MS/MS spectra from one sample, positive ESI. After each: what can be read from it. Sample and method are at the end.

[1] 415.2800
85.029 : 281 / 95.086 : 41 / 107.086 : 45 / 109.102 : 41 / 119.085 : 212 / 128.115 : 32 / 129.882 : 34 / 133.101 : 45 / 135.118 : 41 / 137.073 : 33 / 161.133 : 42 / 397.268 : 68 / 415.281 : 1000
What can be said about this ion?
Tentative composition C21H39N2O6+. Observed at 5.2 min.
Annotated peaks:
  85.029: C4H5O2+
  95.086: C7H11+
  107.086: C8H11+
  109.102: C8H13+
  119.085: C9H11+
  133.101: C10H13+
  135.118: C10H15+
  161.133: C12H17+
  397.268: C21H37N2O5+ (H2O lost)
  415.281: C21H39N2O6+ (precursor)

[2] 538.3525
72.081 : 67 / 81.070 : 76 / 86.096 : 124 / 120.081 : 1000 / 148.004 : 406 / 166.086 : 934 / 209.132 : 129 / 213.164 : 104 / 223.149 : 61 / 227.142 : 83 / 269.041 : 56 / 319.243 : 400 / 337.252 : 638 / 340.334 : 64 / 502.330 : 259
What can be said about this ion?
The ion is C33H48NO5+. Class: Steroids and steroid derivatives. Observed at 5.2 min.
Annotated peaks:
  72.081: C4H10N+
  81.070: C6H9+
  86.096: C5H12N+
  120.081: C8H10N+
  166.086: C9H12NO2+
  209.132: C16H17+
  213.164: C16H21+
  223.149: C17H19+
  227.142: C16H19O+
  319.243: C24H31+
  337.252: C24H33O+
  502.330: C33H44NO3+ (2 H2O lost)

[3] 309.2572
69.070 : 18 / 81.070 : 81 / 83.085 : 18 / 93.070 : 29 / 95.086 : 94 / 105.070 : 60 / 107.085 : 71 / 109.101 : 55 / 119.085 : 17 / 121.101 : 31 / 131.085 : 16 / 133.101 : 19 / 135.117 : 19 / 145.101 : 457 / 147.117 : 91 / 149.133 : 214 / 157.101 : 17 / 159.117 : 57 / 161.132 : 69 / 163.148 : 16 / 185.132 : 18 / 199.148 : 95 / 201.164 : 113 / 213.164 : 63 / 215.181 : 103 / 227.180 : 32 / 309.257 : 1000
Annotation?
The ion is C23H33+. Possibly formed in the source. Observed at 5.3 min.
Annotated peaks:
  81.070: C6H9+
  93.070: C7H9+
  95.086: C7H11+
  105.070: C8H9+
  107.085: C8H11+
  109.101: C8H13+
  121.101: C9H13+
  133.101: C10H13+
  135.117: C10H15+
  145.101: C11H13+
  147.117: C11H15+
  149.133: C11H17+
  159.117: C12H15+
  161.132: C12H17+
  199.148: C15H19+
  201.164: C15H21+
  213.164: C16H21+ (C7H12 lost)
  227.180: C17H23+ (C6H10 lost)
  309.257: C23H33+ (precursor)

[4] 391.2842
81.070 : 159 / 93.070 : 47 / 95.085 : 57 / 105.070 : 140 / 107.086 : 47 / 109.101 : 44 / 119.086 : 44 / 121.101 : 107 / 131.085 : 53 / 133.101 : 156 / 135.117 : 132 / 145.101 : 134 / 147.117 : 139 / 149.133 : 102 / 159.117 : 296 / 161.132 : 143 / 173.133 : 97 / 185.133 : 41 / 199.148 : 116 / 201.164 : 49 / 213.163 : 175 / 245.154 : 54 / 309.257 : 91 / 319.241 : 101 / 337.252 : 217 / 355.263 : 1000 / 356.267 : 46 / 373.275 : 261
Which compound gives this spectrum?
Likely formula C24H38O4 ([M+H]+, ion C24H39O4+). Class: Steroids and steroid derivatives. Observed at 5.4 min.
Possible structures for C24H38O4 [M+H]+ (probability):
  CC(CCC(=O)O)C1CCC2C3CC(=O)C4CC(O)CCC4(C)C3CCC12C 0.09
  3beta,7beta-Dihydroxychol-5-en-24-oic Acid, CC(CCC(=O)O)C1CCC2C3C(O)C=C4CC(O)CCC4(C)C3CCC12C 0.05
  none of these 0.86
Annotated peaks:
  81.070: C6H9+
  93.070: C7H9+
  95.085: C7H11+
  105.070: C8H9+
  107.086: C8H11+
  109.101: C8H13+
  119.086: C9H11+
  121.101: C9H13+
  131.085: C10H11+
  133.101: C10H13+
  135.117: C10H15+
  145.101: C11H13+
  147.117: C11H15+
  149.133: C11H17+
  159.117: C12H15+
  161.132: C12H17+
  173.133: C13H17+
  185.133: C14H17+
  199.148: C15H19+
  201.164: C15H21+
  213.163: C16H21+
  245.154: C16H21O2+
  309.257: C23H33+ (CH6O4 lost)
  337.252: C24H33O+ (3 H2O lost)
  355.263: C24H35O2+ (2 H2O lost)
  373.275: C24H37O3+ (H2O lost)

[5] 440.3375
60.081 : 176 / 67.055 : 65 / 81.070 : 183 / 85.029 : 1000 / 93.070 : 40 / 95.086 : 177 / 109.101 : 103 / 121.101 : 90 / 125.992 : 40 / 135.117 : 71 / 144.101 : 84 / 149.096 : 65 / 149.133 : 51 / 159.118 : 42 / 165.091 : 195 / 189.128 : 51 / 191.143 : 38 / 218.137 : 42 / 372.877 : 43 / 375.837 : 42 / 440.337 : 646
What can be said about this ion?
Fragments are those of a acylcarnitine. Mass fits CAR 18:2;O, C25H45NO5, as [M+H]+. Only the carbons, unsaturation and extra oxygens of the chain are known. Observed at 5.4 min.
Annotated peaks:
  60.081: C3H10N+
  67.055: C5H7+
  81.070: C6H9+
  85.029: C4H5O2+
  93.070: C7H9+
  95.086: C7H11+
  109.101: C8H13+
  121.101: C9H13+
  135.117: C10H15+
  144.101: C7H14NO2+
  149.096: C10H13O+
  149.133: C11H17+
  159.118: C12H15+
  165.091: C10H13O2+
  189.128: C13H17O+
  440.337: C25H46NO5+ (precursor)

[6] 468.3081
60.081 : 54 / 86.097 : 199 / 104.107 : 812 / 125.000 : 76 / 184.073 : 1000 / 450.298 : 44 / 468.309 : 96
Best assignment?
[M+H]+ of LPC 14:0, C22H46NO7P (rule-based lipid annotation). Observed at 5.5 min.
Annotated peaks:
  60.081: C3H10N+
  86.097: C5H12N+
  104.107: C5H14NO+
  125.000: C2H6O4P+
  184.073: C5H15NO4P+
  450.298: C22H45NO6P+ (H2O lost)
  468.309: C22H47NO7P+ (precursor)

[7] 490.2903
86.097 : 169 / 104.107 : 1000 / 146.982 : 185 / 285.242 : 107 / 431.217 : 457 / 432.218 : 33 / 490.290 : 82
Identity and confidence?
C22H46NO7P, seen as [M+Na]+: LPC 14:0. (lysophosphatidylcholine). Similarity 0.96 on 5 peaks. Observed at 5.5 min.
Annotated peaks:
  86.097: C5H12N+
  104.107: C5H14NO+
  146.982: C2H5NaO4P+
  285.242: C17H33O3+
  431.217: C19H37NaO7P+ (C3H9N lost)
  490.290: C22H46NNaO7P+ (precursor)

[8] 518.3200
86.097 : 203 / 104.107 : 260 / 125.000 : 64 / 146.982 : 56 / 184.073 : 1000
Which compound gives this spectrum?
The ion is C24H50NNaO7P+. Class: Glycerophospholipids. Another ion of the same compound would help confirm this. Observed at 5.6 min.
Annotated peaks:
  86.097: C5H12N+
  104.107: C5H14NO+
  146.982: C2H5NaO4P+

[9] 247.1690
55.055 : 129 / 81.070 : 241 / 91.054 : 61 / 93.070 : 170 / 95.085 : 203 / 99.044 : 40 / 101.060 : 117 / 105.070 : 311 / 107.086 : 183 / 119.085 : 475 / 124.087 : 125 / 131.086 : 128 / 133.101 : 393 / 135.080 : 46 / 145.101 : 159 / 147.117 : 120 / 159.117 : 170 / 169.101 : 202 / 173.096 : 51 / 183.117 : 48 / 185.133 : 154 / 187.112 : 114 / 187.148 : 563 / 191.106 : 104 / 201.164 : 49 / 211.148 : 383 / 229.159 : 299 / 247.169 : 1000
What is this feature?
The ion is C16H23O2+. Observed at 5.6 min.
Annotated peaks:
  55.055: C4H7+
  81.070: C6H9+
  91.054: C7H7+
  93.070: C7H9+
  95.085: C7H11+
  99.044: C5H7O2+
  101.060: C5H9O2+
  105.070: C8H9+
  107.086: C8H11+
  119.085: C9H11+
  131.086: C10H11+
  133.101: C10H13+
  135.080: C9H11O+
  145.101: C11H13+
  147.117: C11H15+
  159.117: C12H15+ (C4H8O2 lost)
  169.101: C13H13+ (C3H10O2 lost)
  173.096: C12H13O+ (C4H10O lost)
  183.117: C14H15+ (C2H8O2 lost)
  185.133: C14H17+ (C2H6O2 lost)
  187.112: C13H15O+ (C3H8O lost)
  187.148: C14H19+ (C2H4O2 lost)
  191.106: C12H15O2+ (C4H8 lost)
  201.164: C15H21+ (CH2O2 lost)
  211.148: C16H19+ (2 H2O lost)
  229.159: C16H21O+ (H2O lost)
  247.169: C16H23O2+ (precursor)

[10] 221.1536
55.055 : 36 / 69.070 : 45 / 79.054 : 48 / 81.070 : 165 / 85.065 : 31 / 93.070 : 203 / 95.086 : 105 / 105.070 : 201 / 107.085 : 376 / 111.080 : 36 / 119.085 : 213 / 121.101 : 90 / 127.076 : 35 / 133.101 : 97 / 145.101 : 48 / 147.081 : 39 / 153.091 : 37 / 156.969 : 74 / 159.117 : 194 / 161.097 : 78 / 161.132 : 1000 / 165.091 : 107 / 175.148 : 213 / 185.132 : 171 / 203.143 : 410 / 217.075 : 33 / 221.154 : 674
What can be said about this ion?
Likely formula C14H20O2 ([M+H]+, ion C14H21O2+). Observed at 5.6 min.
Annotated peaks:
  69.070: C5H9+
  79.054: C6H7+
  81.070: C6H9+
  93.070: C7H9+
  95.086: C7H11+
  105.070: C8H9+
  107.085: C8H11+
  119.085: C9H11+
  121.101: C9H13+
  133.101: C10H13+ (C4H8O2 lost)
  145.101: C11H13+ (C3H8O2 lost)
  159.117: C12H15+ (C2H6O2 lost)
  161.097: C11H13O+ (C3H8O lost)
  161.132: C12H17+ (C2H4O2 lost)
  165.091: C10H13O2+ (C4H8 lost)
  175.148: C13H19+ (CH2O2 lost)
  185.132: C14H17+ (2 H2O lost)
  203.143: C14H19O+ (H2O lost)
  221.154: C14H21O2+ (precursor)

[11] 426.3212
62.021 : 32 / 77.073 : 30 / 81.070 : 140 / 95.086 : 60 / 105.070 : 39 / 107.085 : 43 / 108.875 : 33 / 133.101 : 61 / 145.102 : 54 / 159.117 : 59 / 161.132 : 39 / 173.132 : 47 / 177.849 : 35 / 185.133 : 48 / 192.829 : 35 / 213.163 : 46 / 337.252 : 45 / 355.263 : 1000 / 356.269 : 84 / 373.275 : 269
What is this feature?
[M+NH4]+ of C24H40O5. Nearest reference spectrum cholic acid, CC(CCC(=O)O)C1CCC2C3C(O)CC4CC(O)CCC4(C)C3CC(O)C12C; the fit is partial, so an isomer is as likely. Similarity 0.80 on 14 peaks. Observed at 5.6 min.
Annotated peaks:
  81.070: C6H9+
  95.086: C7H11+
  105.070: C8H9+
  107.085: C8H11+
  133.101: C10H13+
  145.102: C11H13+
  159.117: C12H15+
  161.132: C12H17+
  173.132: C13H17+
  185.133: C14H17+
  213.163: C16H21+
  337.252: C24H33O+ (H11NO4 lost)
  355.263: C24H35O2+ (H9NO3 lost)
  373.275: C24H37O3+ (2 H2O + NH3 lost)

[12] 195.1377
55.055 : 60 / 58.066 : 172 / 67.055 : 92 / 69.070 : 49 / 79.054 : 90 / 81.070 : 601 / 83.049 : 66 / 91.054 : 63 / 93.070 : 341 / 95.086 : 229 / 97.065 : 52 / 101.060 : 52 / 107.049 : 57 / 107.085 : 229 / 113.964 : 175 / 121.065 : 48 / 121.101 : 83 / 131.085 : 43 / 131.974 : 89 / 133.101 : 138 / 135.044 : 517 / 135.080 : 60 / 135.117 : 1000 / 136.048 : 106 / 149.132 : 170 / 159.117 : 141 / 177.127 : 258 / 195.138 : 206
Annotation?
The ion is C12H19O2+. Observed at 5.6 min.
Annotated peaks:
  55.055: C4H7+
  67.055: C5H7+
  69.070: C5H9+
  79.054: C6H7+
  81.070: C6H9+
  83.049: C5H7O+
  91.054: C7H7+
  93.070: C7H9+
  95.086: C7H11+
  97.065: C6H9O+ (C6H10O lost)
  101.060: C5H9O2+ (C7H10 lost)
  107.049: C7H7O+ (C5H12O lost)
  107.085: C8H11+ (C4H8O2 lost)
  121.065: C8H9O+ (C4H10O lost)
  121.101: C9H13+ (C3H6O2 lost)
  131.085: C10H11+ (C2H8O2 lost)
  133.101: C10H13+ (C2H6O2 lost)
  135.080: C9H11O+ (C3H8O lost)
  135.117: C10H15+ (C2H4O2 lost)
  149.132: C11H17+ (CH2O2 lost)
  159.117: C12H15+ (2 H2O lost)
  177.127: C12H17O+ (H2O lost)
  195.138: C12H19O2+ (precursor)

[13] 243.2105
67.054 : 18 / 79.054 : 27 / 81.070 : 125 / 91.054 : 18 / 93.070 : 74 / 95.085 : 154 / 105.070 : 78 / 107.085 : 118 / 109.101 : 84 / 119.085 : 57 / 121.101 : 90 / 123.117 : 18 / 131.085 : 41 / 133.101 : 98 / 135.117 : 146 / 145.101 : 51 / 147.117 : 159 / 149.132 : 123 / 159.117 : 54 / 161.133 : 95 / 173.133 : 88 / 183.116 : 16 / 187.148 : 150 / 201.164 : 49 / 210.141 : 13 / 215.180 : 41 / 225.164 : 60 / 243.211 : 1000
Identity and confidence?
The ion is C18H27+. Observed at 5.6 min.
Annotated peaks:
  67.054: C5H7+
  79.054: C6H7+
  81.070: C6H9+
  91.054: C7H7+
  93.070: C7H9+
  95.085: C7H11+
  105.070: C8H9+
  107.085: C8H11+
  109.101: C8H13+
  119.085: C9H11+
  121.101: C9H13+
  123.117: C9H15+
  131.085: C10H11+
  133.101: C10H13+
  135.117: C10H15+
  145.101: C11H13+ (C7H14 lost)
  147.117: C11H15+ (C7H12 lost)
  149.132: C11H17+ (C7H10 lost)
  159.117: C12H15+ (C6H12 lost)
  161.133: C12H17+ (C6H10 lost)
  173.133: C13H17+ (C5H10 lost)
  187.148: C14H19+ (C4H8 lost)
  201.164: C15H21+ (C3H6 lost)
  215.180: C16H23+ (C2H4 lost)
  243.211: C18H27+ (precursor)

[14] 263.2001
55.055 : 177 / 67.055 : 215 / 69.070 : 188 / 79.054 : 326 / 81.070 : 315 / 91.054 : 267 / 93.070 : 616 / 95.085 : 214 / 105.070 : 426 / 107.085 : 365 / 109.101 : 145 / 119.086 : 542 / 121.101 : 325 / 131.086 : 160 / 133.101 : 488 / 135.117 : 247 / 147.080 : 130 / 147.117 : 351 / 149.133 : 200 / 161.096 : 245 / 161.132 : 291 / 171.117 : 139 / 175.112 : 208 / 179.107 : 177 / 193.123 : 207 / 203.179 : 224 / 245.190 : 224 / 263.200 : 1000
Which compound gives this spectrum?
The ion is C17H27O2+. Observed at 5.7 min.
Annotated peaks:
  55.055: C4H7+
  67.055: C5H7+
  69.070: C5H9+
  79.054: C6H7+
  81.070: C6H9+
  91.054: C7H7+
  93.070: C7H9+
  95.085: C7H11+
  105.070: C8H9+
  107.085: C8H11+
  109.101: C8H13+
  119.086: C9H11+
  121.101: C9H13+
  131.086: C10H11+
  133.101: C10H13+
  135.117: C10H15+
  147.080: C10H11O+
  147.117: C11H15+
  149.133: C11H17+
  161.096: C11H13O+
  161.132: C12H17+
  175.112: C12H15O+ (C5H12O lost)
  179.107: C11H15O2+ (C6H12 lost)
  193.123: C12H17O2+ (C5H10 lost)
  203.179: C15H23+ (C2H4O2 lost)
  245.190: C17H25O+ (H2O lost)
  263.200: C17H27O2+ (precursor)

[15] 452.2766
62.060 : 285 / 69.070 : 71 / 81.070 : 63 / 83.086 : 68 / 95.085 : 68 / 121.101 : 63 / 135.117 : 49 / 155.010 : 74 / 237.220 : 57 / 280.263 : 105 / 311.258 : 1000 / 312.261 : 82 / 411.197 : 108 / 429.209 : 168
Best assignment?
Fragments are those of a lysophosphatidylethanolamine. Mass fits LPE 16:1, C21H42NO7P, as [M+H]+. Double-bond position and branching are not determined. Observed at 5.7 min.
Annotated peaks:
  62.060: C2H8NO+
  69.070: C5H9+
  81.070: C6H9+
  83.086: C6H11+
  95.085: C7H11+
  121.101: C9H13+
  135.117: C10H15+
  155.010: C3H8O5P+
  280.263: C18H34NO+
  311.258: C19H35O3+

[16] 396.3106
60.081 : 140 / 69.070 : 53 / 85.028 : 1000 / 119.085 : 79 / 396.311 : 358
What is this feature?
The ion is C23H42NO4+. Class: Fatty Acyls. Observed at 5.7 min.
Annotated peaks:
  60.081: C3H10N+
  69.070: C5H9+
  85.028: C4H5O2+
  119.085: C9H11+
  396.311: C23H42NO4+ (precursor)

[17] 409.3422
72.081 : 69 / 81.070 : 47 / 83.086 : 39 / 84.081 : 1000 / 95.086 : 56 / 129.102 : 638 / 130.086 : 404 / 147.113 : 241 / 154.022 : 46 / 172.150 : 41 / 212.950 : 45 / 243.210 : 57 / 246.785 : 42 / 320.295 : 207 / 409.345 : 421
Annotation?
Likely formula C24H44N2O3 ([M+H]+, ion C24H45N2O3+). Class: Carboxylic acids and derivatives. Observed at 5.7 min.
Annotated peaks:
  72.081: C4H10N+
  81.070: C6H9+
  84.081: C5H10N+
  95.086: C7H11+
  130.086: C6H12NO2+
  147.113: C6H15N2O2+
  320.295: C21H38NO+ (C3H7NO2 lost)
  409.345: C24H45N2O3+ (precursor)

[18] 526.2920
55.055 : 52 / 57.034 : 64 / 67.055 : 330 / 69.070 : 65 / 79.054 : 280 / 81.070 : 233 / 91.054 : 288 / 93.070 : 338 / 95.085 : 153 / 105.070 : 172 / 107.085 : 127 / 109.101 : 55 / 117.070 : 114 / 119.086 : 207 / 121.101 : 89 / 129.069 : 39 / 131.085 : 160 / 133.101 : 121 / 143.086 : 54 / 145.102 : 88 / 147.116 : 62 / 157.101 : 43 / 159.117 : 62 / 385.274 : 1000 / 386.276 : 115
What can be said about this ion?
LPE 22:6, C27H44NO7P, [M+H]+; lysophosphatidylethanolamine by its class-specific fragments. The chain is known only by its carbons and double bonds. Observed at 5.8 min.
Annotated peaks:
  55.055: C4H7+
  57.034: C3H5O+
  67.055: C5H7+
  69.070: C5H9+
  79.054: C6H7+
  81.070: C6H9+
  91.054: C7H7+
  93.070: C7H9+
  95.085: C7H11+
  105.070: C8H9+
  107.085: C8H11+
  109.101: C8H13+
  117.070: C9H9+
  119.086: C9H11+
  121.101: C9H13+
  131.085: C10H11+
  133.101: C10H13+
  143.086: C11H11+
  145.102: C11H13+
  147.116: C11H15+
  157.101: C12H13+
  159.117: C12H15+
  385.274: C25H37O3+

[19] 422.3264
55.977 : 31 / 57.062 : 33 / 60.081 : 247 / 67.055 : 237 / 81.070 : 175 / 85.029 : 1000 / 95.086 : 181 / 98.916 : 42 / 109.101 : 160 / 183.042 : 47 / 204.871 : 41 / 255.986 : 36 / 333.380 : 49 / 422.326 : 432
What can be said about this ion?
The ion is C25H44NO4+. Class: Fatty Acyls. Observed at 5.9 min.
Annotated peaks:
  60.081: C3H10N+
  67.055: C5H7+
  81.070: C6H9+
  85.029: C4H5O2+
  95.086: C7H11+
  109.101: C8H13+
  422.326: C25H44NO4+ (precursor)

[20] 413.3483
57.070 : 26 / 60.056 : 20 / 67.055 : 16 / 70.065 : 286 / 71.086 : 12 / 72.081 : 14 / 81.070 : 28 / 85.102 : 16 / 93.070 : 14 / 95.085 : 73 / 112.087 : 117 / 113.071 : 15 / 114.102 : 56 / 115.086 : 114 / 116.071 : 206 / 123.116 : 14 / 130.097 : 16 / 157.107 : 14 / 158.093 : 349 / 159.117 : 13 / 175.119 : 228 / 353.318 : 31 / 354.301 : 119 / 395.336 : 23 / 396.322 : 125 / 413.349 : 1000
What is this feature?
C22H44N4O3, seen as [M+H]+. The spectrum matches C16:0 N-Acyl Arginine, CCCCCCCCCCCCCCCC(=O)NC(CCCN=C(N)N)C(=O)O (MSI level 2). Chain, branch and double-bond positions are not determined. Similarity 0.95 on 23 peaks. Observed at 5.9 min.
Annotated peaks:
  57.070: C4H9+
  67.055: C5H7+
  70.065: C4H8N+
  71.086: C5H11+
  72.081: C4H10N+
  81.070: C6H9+
  85.102: C6H13+
  95.085: C7H11+
  112.087: C5H10N3+
  113.071: C5H9N2O+
  114.102: C5H12N3+
  115.086: C5H11N2O+
  116.071: C5H10NO2+
  123.116: C9H15+
  130.097: C5H12N3O+
  158.093: C6H12N3O2+
  175.119: C6H15N4O2+
  354.301: C21H40NO3+ (CH5N3 lost)
  396.322: C22H42N3O3+ (NH3 lost)
  413.349: C22H45N4O3+ (precursor)

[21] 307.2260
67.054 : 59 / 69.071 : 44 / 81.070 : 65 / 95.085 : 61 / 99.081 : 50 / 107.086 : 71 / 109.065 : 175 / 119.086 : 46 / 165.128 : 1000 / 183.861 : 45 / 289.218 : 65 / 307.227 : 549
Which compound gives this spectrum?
The ion is C19H31O3+. Observed at 6.0 min.
Annotated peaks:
  67.054: C5H7+
  69.071: C5H9+
  81.070: C6H9+
  95.085: C7H11+
  99.081: C6H11O+
  107.086: C8H11+
  109.065: C7H9O+
  119.086: C9H11+
  165.128: C11H17O+
  307.227: C19H31O3+ (precursor)

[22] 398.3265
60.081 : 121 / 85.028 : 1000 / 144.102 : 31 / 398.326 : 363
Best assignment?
CAR 16:1, C23H43NO4, [M+H]+; acylcarnitine by its class-specific fragments. Observed at 6.0 min.
Annotated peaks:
  60.081: C3H10N+
  85.028: C4H5O2+
  398.326: C23H44NO4+ (precursor)

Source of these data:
Source: Mus musculus
Mass spectrometer: Q Exactive
Study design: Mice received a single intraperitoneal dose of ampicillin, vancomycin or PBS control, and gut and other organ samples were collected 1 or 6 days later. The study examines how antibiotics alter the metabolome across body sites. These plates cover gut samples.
Extract: methanol-water (1:1)
Material: ileum
Method: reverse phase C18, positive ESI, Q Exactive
Dataset: ABX 3D Mouse Plates 1-16
Tags: 3DMouse
